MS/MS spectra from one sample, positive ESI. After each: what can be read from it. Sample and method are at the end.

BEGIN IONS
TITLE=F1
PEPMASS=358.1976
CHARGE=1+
116.0707 472 C5H10NO2+
183.1493 976 C10H19N2O+
184.0968 577 C9H14NO3+
199.1078 999 C9H15N2O3+
212.0919 446 C10H14NO4+
213.1234 610 C10H17N2O3+
227.1028 864 C10H15N2O4+
243.1341 594 C11H19N2O4+
245.1135 695 C10H17N2O5+
259.1291 796 C11H19N2O5+ (loss of C5H9NO)
270.0973 430 C12H16NO6+ (loss of C4H12N2)
295.1290 430 C14H19N2O5+ (loss of C2H9NO)
341.1346 456
358.1973 411 C16H28N3O6+ precursor
END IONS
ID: Likely formula C16H27N3O6 ([M+H]+, ion C16H28N3O6+). Eluted at 72 s.

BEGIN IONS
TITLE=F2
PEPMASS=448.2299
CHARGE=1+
196.1333 103 C11H18NO2+
232.1181 101 C10H18NO5+
267.1343 46 C13H19N2O4+
270.1701 180 C14H24NO4+
286.1764 84 C13H24N3O4+
309.1808 62 C16H25N2O4+
364.1870 620 C18H26N3O5+ (loss of CH8O4)
365.1901 83
376.1874 76 C19H26N3O5+ (loss of H8O4)
394.1976 236 C19H28N3O6+ (loss of 3 H2O)
412.2081 999 C19H30N3O7+ (loss of 2 H2O)
413.2113 150
429.2232 46
430.2194 57 C19H32N3O8+ (loss of H2O)
END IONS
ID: Likely formula C19H33N3O9 ([M+H]+, ion C19H34N3O9+). Likely class: Carboxylic acids and derivatives. Eluted at 73 s.

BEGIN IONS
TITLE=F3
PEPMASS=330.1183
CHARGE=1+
106.0500 558 C3H8NO3+
146.0812 282 C6H12NO3+
166.0863 411 C9H12NO2+
175.1191 342
192.0656 269 C10H10NO3+
197.1285 615
210.0761 722 C10H12NO4+
230.0813 373 C13H12NO3+
258.0763 999 C14H12NO4+ (loss of H8O4)
270.0974 277 C12H16NO6+ (loss of C2H4O2)
294.0977 297 C14H16NO6+ (loss of 2 H2O)
312.1077 913 C14H18NO7+ (loss of H2O)
312.1435 304
330.1183 636 C14H20NO8+ precursor
END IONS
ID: Composition C14H20NO8+; not identified further. Eluted at 70 s.

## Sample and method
Organism or sample type: Actinobacteria bacterium OK006
Acquired on: Q Exactive
Study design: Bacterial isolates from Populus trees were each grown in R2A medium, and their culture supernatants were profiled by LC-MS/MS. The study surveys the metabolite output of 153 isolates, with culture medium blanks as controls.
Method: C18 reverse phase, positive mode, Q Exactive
Material: culture supernatant
Extract: methanol-water (1:1)
Medium: R2A
Strain: Actinobacteria bacterium OK006
Study: Populus trees 153 microbial isolates
Keywords: Populus tree, Plant-microbiome
